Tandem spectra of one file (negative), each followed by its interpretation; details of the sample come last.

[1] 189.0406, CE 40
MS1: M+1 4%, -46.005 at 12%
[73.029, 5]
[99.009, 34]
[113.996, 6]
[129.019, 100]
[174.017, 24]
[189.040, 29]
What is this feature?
The ion is C7H9O6-. Estimated probability 1.00. RT 5.5 min.
Peak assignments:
  m/z 73.029 C3H5O2-
  m/z 99.009 C4H3O3- loss of C3H6O3
  m/z 129.019 C5H5O4- loss of C2H4O2
  m/z 174.017 C6H6O6-•
  m/z 189.040 precursor

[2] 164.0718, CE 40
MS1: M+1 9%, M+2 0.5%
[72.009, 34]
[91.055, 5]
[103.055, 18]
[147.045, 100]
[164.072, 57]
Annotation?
Phenylalanine, NC(Cc1ccccc1)C(=O)O; C9H11NO2, [M-H]-. No standard was run. Class: Carboxylic acids and derivatives. Estimated probability 0.97. RT 5.6 min.
Peak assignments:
  m/z 72.009 C2H2NO2- loss of C7H8
  m/z 91.055 C7H7- from *Cc1ccccc1
  m/z 103.055 C8H7- loss of CH3NO2
  m/z 147.045 C9H7O2- loss of NH3
  m/z 164.072 precursor
Structure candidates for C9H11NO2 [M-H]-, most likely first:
  Phenylalanine, NC(Cc1ccccc1)C(=O)O 0.97
  none of these 0.03

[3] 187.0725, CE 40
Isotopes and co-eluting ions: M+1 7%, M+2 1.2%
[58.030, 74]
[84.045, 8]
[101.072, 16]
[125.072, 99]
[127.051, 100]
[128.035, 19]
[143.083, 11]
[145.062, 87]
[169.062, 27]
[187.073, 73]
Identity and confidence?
Neutral formula C7H12N2O4 ([M-H]-); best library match Aceglutamide, SMILES CC(=O)NC(CCC(N)=O)C(=O)O. Compound class: Carboxylic acids and derivatives. RT 5.6 min.
Peak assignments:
  m/z 58.030 C2H4NO-
  m/z 84.045 C4H6NO-
  m/z 101.072 C4H9N2O- loss of C3H2O3
  m/z 125.072 C6H9N2O- loss of CH2O3
  m/z 127.051 C5H7N2O2- loss of C2H4O2
  m/z 128.035 C5H6NO3- loss of C2H5NO
  m/z 143.083 C6H11N2O2- loss of CO2
  m/z 145.062 C5H9N2O3- loss of C2H2O
  m/z 169.062 C7H9N2O3- loss of H2O
  m/z 187.073 precursor

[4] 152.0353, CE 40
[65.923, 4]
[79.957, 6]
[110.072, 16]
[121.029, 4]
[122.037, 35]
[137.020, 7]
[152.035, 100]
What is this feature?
No annotation. RT 5.6 min.

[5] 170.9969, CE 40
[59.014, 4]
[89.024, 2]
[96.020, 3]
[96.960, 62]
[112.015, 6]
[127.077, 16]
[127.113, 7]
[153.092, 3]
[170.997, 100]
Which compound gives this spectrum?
The ion is C3H7O6S-. Class: Organic sulfuric acids and derivatives. Estimated probability 0.91. RT 5.6 min.
Peak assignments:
  m/z 59.014 C2H3O2-
  m/z 89.024 C3H5O3- loss of H2O3S
  m/z 96.960 HO4S- loss of C3H6O2
  m/z 170.997 precursor

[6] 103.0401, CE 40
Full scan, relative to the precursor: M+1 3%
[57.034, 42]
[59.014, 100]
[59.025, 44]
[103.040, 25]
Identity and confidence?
The ion is C4H7O3-. Estimated probability 1.00. RT 5.7 min.
Peak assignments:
  m/z 57.034 C3H5O- loss of CH2O2
  m/z 59.014 C2H3O2- loss of C2H4O
  m/z 103.040 precursor

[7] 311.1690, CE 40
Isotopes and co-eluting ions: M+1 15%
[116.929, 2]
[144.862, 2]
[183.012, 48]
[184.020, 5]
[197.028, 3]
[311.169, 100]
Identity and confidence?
Ion C17H27O3S-, likely [M-H]- of C17H28O3S; structure open. Class: Benzene and substituted derivatives. Estimated probability 0.99. RT 5.7 min.
Peak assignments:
  m/z 183.012 C8H7O3S-
  m/z 184.020 C8H8O3S-•
  m/z 197.028 C9H9O3S-
  m/z 311.169 precursor
Structure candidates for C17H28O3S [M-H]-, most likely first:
  4-undecan-3-ylbenzenesulfonic acid, CCCCCCCCC(CC)c1ccc(S(=O)(=O)O)cc1 0.13
  4-undecan-6-ylbenzenesulfonic acid, CCCCCC(CCCCC)c1ccc(S(=O)(=O)O)cc1 0.11
  C11-LAS, CCCCCCC(CCCC)c1ccc(S(=O)(=O)O)cc1 0.07
  4-undecan-2-ylbenzenesulfonic acid, CCCCCCCCCC(C)c1ccc(S(=O)(=O)O)cc1 0.07
  none of these 0.62

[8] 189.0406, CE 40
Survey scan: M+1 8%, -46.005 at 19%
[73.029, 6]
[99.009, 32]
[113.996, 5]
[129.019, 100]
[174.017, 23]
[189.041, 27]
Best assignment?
The ion is C7H9O6-. Estimated probability 1.00. RT 5.7 min.
Peak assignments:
  m/z 73.029 C3H5O2-
  m/z 99.009 C4H3O3- loss of C3H6O3
  m/z 129.019 C5H5O4- loss of C2H4O2
  m/z 174.017 C6H6O6-•
  m/z 189.041 precursor

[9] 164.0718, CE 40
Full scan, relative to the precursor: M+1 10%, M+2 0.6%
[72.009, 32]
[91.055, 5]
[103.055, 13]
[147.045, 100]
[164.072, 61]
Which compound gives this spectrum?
Phenylalanine, NC(Cc1ccccc1)C(=O)O; C9H11NO2, [M-H]-. No standard was run. Class: Carboxylic acids and derivatives. Estimated probability 0.97. RT 5.8 min.
Peak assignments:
  m/z 72.009 C2H2NO2- loss of C7H8
  m/z 91.055 C7H7- from *Cc1ccccc1
  m/z 103.055 C8H7- loss of CH3NO2
  m/z 147.045 C9H7O2- loss of NH3
  m/z 164.072 precursor
Structure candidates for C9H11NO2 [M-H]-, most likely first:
  Phenylalanine, NC(Cc1ccccc1)C(=O)O 0.97
  none of these 0.03

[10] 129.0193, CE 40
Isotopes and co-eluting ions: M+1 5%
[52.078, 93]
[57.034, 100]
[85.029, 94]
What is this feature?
Ion C5H5O4-, likely [M-H]- of C5H6O4; structure open. Estimated probability 0.91. RT 5.8 min.
Peak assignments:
  m/z 57.034 C3H5O- loss of C2O3
  m/z 85.029 C4H5O2- loss of CO2
Structure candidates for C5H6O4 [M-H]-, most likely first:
  Acetylpyruvic acid, CC(=O)CC(=O)C(=O)O 0.30
  2,5-dioxopentanoic acid, O=CCCC(=O)C(=O)O 0.08
  O=C1CCC(C(=O)O)O1 0.07
  Monomethyl fumarate, COC(=O)C=CC(=O)O 0.05
  none of these 0.50

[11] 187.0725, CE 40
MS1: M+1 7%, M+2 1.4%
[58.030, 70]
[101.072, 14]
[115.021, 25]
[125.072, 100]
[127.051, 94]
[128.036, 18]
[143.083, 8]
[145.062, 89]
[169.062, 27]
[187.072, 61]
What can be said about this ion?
Putatively Aceglutamide (C7H12N2O4, [M-H]-): CC(=O)NC(CCC(N)=O)C(=O)O. Compound class: Organic acids and derivatives / Carboxylic acids and derivatives. RT 5.8 min.
Peak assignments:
  m/z 58.030 C2H4NO-
  m/z 101.072 C4H9N2O- loss of C3H2O3
  m/z 125.072 C6H9N2O- loss of CH2O3
  m/z 127.051 C5H7N2O2- loss of C2H4O2
  m/z 128.036 C5H6NO3- loss of C2H5NO
  m/z 143.083 C6H11N2O2- loss of CO2
  m/z 145.062 C5H9N2O3- loss of C2H2O
  m/z 169.062 C7H9N2O3- loss of H2O
  m/z 187.072 precursor

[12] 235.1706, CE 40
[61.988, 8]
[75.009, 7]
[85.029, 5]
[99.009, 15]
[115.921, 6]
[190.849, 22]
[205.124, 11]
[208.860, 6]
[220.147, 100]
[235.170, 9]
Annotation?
Ion C15H23O2-, likely [M-H]- of C15H24O2; structure open. Estimated probability 0.97. RT 5.8 min.
Peak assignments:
  m/z 85.029 C4H5O2-
  m/z 205.124 C13H17O2- loss of C2H6
  m/z 220.147 C14H20O2-•
  m/z 235.170 precursor
Structure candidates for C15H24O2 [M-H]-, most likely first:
  2,6-di-tert-butyl-4-methoxyphenol, COc1cc(C(C)(C)C)c(O)c(C(C)(C)C)c1 0.39
  2,5-Di-tert-butyl-4-methoxyphenol, COc1cc(C(C)(C)C)c(O)cc1C(C)(C)C 0.29
  3,5-ditert-butyl-4-methoxyphenol, COc1c(C(C)(C)C)cc(O)cc1C(C)(C)C 0.04
  2,3-ditert-butyl-4-methoxyphenol, COc1ccc(O)c(C(C)(C)C)c1C(C)(C)C 0.04
  none of these 0.24

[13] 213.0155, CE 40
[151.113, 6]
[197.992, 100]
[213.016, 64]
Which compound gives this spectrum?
Ion C7H5N2O6-, likely [M-H]- of C7H6N2O6; structure open. Estimated probability 0.90. RT 5.8 min.

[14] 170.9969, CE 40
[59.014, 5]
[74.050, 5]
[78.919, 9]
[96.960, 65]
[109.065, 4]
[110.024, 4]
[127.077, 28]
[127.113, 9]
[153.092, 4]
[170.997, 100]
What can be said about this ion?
The ion is C3H7O6S-. Class: Organic sulfonic acids and derivatives. This ion alone may not settle the call. Estimated probability 0.98. RT 5.8 min.
Peak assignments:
  m/z 59.014 C2H3O2-
  m/z 96.960 HO4S- loss of C3H6O2
  m/z 170.997 precursor

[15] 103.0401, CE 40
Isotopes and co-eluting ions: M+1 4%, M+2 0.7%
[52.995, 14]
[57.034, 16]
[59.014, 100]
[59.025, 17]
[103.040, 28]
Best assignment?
The ion is C4H7O3-. Estimated probability 1.00. RT 5.8 min.
Peak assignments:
  m/z 57.034 C3H5O- loss of CH2O2
  m/z 59.014 C2H3O2- loss of C2H4O
  m/z 103.040 precursor

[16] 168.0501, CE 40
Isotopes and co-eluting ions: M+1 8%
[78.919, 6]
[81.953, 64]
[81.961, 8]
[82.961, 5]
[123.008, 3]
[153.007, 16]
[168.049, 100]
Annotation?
Unassigned. RT 5.9 min.

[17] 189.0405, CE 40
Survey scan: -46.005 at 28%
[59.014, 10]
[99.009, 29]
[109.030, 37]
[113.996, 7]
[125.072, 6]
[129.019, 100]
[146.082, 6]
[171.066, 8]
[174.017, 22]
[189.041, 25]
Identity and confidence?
The ion is C7H9O6-. Estimated probability 1.00. RT 5.9 min.
Peak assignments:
  m/z 59.014 C2H3O2-
  m/z 99.009 C4H3O3- loss of C3H6O3
  m/z 109.030 C6H5O2- loss of CH4O4
  m/z 129.019 C5H5O4- loss of C2H4O2
  m/z 174.017 C6H6O6-•
  m/z 189.041 precursor

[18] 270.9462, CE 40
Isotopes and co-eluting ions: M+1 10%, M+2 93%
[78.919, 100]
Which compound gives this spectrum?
The ion is C6H8BrO7-. This ion alone may not settle the call. Estimated probability 0.90. RT 5.9 min.
Peak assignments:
  m/z 78.919 Br-

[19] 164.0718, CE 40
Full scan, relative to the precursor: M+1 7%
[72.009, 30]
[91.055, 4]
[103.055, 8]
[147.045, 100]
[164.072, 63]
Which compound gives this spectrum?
Phenylalanine, NC(Cc1ccccc1)C(=O)O; C9H11NO2, [M-H]-. No standard was run. Class: Carboxylic acids and derivatives. Estimated probability 0.97. RT 5.9 min.
Peak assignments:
  m/z 72.009 C2H2NO2- loss of C7H8
  m/z 91.055 C7H7- from *Cc1ccccc1
  m/z 103.055 C8H7- loss of CH3NO2
  m/z 147.045 C9H7O2- loss of NH3
  m/z 164.072 precursor
Structure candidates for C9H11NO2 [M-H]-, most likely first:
  Phenylalanine, NC(Cc1ccccc1)C(=O)O 0.97
  none of these 0.03

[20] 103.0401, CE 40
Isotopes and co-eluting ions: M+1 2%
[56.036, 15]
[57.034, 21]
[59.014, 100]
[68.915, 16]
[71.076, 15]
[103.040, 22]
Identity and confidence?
The ion is C4H7O3-. Estimated probability 1.00. RT 6.0 min.
Peak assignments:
  m/z 57.034 C3H5O- loss of CH2O2
  m/z 59.014 C2H3O2- loss of C2H4O
  m/z 103.040 precursor

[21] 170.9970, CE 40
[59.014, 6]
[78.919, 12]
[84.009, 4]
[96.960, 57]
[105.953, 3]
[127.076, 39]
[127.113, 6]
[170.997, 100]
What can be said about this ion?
The ion is C3H7O6S-. Class: Organic sulfuric acids and derivatives. Estimated probability 0.91. RT 6.0 min.
Peak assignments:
  m/z 59.014 C2H3O2-
  m/z 96.960 HO4S- loss of C3H6O2
  m/z 170.997 precursor

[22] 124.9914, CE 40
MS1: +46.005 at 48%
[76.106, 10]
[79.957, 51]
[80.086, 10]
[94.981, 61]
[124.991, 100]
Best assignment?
Ion C2H5O4S-, likely [M-H]- of C2H6O4S; structure open. Estimated probability 0.98. RT 6.1 min.
Peak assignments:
  m/z 94.981 CH3O3S- loss of CH2O
  m/z 124.991 precursor
Structure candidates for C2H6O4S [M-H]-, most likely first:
  Isethionic acid, O=S(=O)(O)CCO 0.37
  none of these 0.63

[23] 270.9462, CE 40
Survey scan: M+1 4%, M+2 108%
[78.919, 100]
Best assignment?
The ion is C6H8BrO7-. This ion alone may not settle the call. Estimated probability 0.91. RT 6.1 min.
Peak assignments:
  m/z 78.919 Br-

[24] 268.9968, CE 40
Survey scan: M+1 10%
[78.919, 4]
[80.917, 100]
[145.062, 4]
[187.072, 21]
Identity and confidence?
No confident match or formula. RT 6.1 min.

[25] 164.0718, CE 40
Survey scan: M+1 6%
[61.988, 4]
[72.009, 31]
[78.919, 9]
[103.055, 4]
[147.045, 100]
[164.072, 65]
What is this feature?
Phenylalanine, NC(Cc1ccccc1)C(=O)O; C9H11NO2, [M-H]-. No standard was run. Class: Carboxylic acids and derivatives. Estimated probability 0.97. RT 6.1 min.
Peak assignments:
  m/z 72.009 C2H2NO2- loss of C7H8
  m/z 103.055 C8H7- loss of CH3NO2
  m/z 147.045 C9H7O2- loss of NH3
  m/z 164.072 precursor
Structure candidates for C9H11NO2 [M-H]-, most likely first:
  Phenylalanine, NC(Cc1ccccc1)C(=O)O 0.97
  none of these 0.03

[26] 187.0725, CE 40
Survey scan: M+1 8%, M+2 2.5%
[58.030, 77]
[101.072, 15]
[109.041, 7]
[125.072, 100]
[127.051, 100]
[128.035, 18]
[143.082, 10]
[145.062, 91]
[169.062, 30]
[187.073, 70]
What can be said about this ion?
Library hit: Aceglutamide; C7H12N2O4; [M-H]-; CC(=O)NC(CCC(N)=O)C(=O)O. (Carboxylic acids and derivatives) Co-elutes with scan 24, which gives this ion as a fragment: possibly formed in the source. RT 6.1 min.
Peak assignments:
  m/z 58.030 C2H4NO-
  m/z 101.072 C4H9N2O- loss of C3H2O3
  m/z 109.041 C5H5N2O- loss of C2H6O3
  m/z 125.072 C6H9N2O- loss of CH2O3
  m/z 127.051 C5H7N2O2- loss of C2H4O2
  m/z 128.035 C5H6NO3- loss of C2H5NO
  m/z 143.082 C6H11N2O2- loss of CO2
  m/z 145.062 C5H9N2O3- loss of C2H2O
  m/z 169.062 C7H9N2O3- loss of H2O
  m/z 187.073 precursor

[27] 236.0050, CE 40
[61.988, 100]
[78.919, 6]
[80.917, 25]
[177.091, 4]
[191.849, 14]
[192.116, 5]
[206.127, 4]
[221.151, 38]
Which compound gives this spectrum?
No confident match or formula. RT 6.2 min.

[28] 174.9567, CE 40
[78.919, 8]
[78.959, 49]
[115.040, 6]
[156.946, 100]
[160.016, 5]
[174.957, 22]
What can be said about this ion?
Ion CH5O6P2-, likely [M-H]- of CH6O6P2; structure open. Class: Organic phosphonic acids and derivatives. Estimated probability 0.98. RT 6.2 min.
Peak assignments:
  m/z 78.959 O3P- loss of CH5O3P
  m/z 156.946 CH3O5P2- loss of H2O
  m/z 174.957 precursor
Structure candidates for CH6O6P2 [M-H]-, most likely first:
  Medronic acid, O=P(O)(O)CP(=O)(O)O 0.44
  [hydroxy(hydroxymethyl)phosphoryl]phosphonic acid, O=P(O)(O)P(=O)(O)CO 0.06
  none of these 0.50

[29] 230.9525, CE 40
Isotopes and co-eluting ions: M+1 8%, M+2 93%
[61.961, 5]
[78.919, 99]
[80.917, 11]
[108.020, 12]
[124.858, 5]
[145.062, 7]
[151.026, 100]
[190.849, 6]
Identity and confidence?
The ion is C5H4BrN4O2-. Estimated probability 0.99. RT 6.3 min.
Peak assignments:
  m/z 78.919 Br-
  m/z 108.020 C4H2N3O-
  m/z 151.026 C5H3N4O2- loss of HBr

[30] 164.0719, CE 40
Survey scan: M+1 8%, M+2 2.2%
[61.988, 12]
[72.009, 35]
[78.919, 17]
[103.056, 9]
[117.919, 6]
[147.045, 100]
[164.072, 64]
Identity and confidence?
The ion is C9H10NO2-. Class: Carboxylic acids and derivatives. Estimated probability 1.00. RT 6.3 min.
Peak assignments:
  m/z 72.009 C2H2NO2- loss of C7H8
  m/z 103.056 C8H7- loss of CH3NO2
  m/z 147.045 C9H7O2- loss of NH3
  m/z 164.072 precursor

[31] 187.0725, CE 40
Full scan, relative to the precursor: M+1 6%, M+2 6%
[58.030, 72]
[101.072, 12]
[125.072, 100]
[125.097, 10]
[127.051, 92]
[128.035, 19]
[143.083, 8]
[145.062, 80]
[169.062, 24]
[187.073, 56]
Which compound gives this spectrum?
Aceglutamide, C7H12N2O4, [M-H]-, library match (level 2). SMILES CC(=O)NC(CCC(N)=O)C(=O)O. Compound class: Carboxylic acids and derivatives. RT 6.3 min.
Peak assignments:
  m/z 58.030 C2H4NO-
  m/z 101.072 C4H9N2O- loss of C3H2O3
  m/z 125.072 C6H9N2O- loss of CH2O3
  m/z 127.051 C5H7N2O2- loss of C2H4O2
  m/z 128.035 C5H6NO3- loss of C2H5NO
  m/z 143.083 C6H11N2O2- loss of CO2
  m/z 145.062 C5H9N2O3- loss of C2H2O
  m/z 169.062 C7H9N2O3- loss of H2O
  m/z 187.073 precursor

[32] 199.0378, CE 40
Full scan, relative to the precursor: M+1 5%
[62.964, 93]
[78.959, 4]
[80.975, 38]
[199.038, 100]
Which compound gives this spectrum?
Best ion formula, uncertain: C5H12O6P-. Estimated probability 0.69. RT 6.4 min.
Peak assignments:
  m/z 78.959 O3P-
  m/z 80.975 H2O3P-
  m/z 199.038 precursor
Structure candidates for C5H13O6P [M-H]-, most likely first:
  OCC(CO)(CO)COP(O)O 0.24
  none of these 0.76

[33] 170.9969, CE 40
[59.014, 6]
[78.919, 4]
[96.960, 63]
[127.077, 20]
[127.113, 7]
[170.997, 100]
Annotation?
The ion is C3H7O6S-. Class: Organic sulfuric acids and derivatives. Estimated probability 0.91. RT 6.4 min.
Peak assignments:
  m/z 59.014 C2H3O2-
  m/z 96.960 HO4S- loss of C3H6O2
  m/z 170.997 precursor

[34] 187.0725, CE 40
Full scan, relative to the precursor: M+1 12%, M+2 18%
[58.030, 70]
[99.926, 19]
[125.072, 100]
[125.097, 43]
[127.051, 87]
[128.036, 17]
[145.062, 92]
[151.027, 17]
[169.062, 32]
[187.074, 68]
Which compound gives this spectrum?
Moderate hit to Aceglutamide, CC(=O)NC(CCC(N)=O)C(=O)O; C7H12N2O4 as [M-H]-. The formula is firmer than the structure. Compound class: Organic acids and derivatives > Carboxylic acids and derivatives. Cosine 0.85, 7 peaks. RT 6.5 min.
Peak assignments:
  m/z 58.030 C2H4NO-
  m/z 125.072 C6H9N2O- loss of CH2O3
  m/z 127.051 C5H7N2O2- loss of C2H4O2
  m/z 128.036 C5H6NO3- loss of C2H5NO
  m/z 145.062 C5H9N2O3- loss of C2H2O
  m/z 169.062 C7H9N2O3- loss of H2O
  m/z 187.074 precursor

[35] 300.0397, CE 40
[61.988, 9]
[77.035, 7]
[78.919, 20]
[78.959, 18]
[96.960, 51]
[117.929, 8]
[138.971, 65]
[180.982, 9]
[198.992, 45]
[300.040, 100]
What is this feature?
The ion is C8H14NO9S-. Class: Organooxygen compounds. Estimated probability 1.00. RT 6.5 min.
Peak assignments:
  m/z 96.960 HO4S-
  m/z 138.971 C2H3O5S-
  m/z 180.982 C4H5O6S-
  m/z 198.992 C4H7O7S-
  m/z 300.040 precursor

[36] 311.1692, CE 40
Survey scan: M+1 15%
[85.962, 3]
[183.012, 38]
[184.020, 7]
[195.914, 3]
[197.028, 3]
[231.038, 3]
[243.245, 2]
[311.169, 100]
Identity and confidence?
Ion C17H27O3S-, likely [M-H]- of C17H28O3S; structure open. Class: Benzene and substituted derivatives. Estimated probability 0.97. RT 6.6 min.
Peak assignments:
  m/z 183.012 C8H7O3S-
  m/z 184.020 C8H8O3S-•
  m/z 197.028 C9H9O3S-
  m/z 311.169 precursor
Structure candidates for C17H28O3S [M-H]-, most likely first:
  4-undecan-3-ylbenzenesulfonic acid, CCCCCCCCC(CC)c1ccc(S(=O)(=O)O)cc1 0.13
  4-undecan-6-ylbenzenesulfonic acid, CCCCCC(CCCCC)c1ccc(S(=O)(=O)O)cc1 0.11
  C11-LAS, CCCCCCC(CCCC)c1ccc(S(=O)(=O)O)cc1 0.07
  4-undecan-2-ylbenzenesulfonic acid, CCCCCCCCCC(C)c1ccc(S(=O)(=O)O)cc1 0.07
  none of these 0.62

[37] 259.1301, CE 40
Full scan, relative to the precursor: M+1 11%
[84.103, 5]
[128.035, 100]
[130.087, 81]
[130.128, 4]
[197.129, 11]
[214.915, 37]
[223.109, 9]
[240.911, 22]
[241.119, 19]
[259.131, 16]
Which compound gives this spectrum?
The ion is C11H19N2O5-. Class: Carboxylic acids and derivatives. Estimated probability 1.00. RT 6.6 min.
Peak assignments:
  m/z 128.035 C5H6NO3-
  m/z 130.087 C6H12NO2-
  m/z 197.129 C10H17N2O2- loss of CH2O3
  m/z 223.109 C11H15N2O3- loss of 2 H2O
  m/z 241.119 C11H17N2O4- loss of H2O
  m/z 259.131 precursor

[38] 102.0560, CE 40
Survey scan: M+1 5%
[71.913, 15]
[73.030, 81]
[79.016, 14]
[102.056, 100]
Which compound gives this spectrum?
Ion C4H8NO2-, likely [M-H]- of C4H9NO2; structure open. Estimated probability 0.90. RT 6.6 min.
Peak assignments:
  m/z 73.030 C3H5O2- loss of CH3N
  m/z 102.056 precursor
Structure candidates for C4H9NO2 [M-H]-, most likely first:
  3-aminoisobutanoic acid, CC(CN)C(=O)O 0.12
  none of these 0.88

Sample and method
Instrument: Thermo Q Exactive HF-X Orbitrap
Sample metadata: method: negative ion data-dependent MS/MS; run type: pooled QC; material: Blood (serum); chromatography: HILIC; SeQuant ZIC- pHILIC (150 x 2.1mm,5um)
Study: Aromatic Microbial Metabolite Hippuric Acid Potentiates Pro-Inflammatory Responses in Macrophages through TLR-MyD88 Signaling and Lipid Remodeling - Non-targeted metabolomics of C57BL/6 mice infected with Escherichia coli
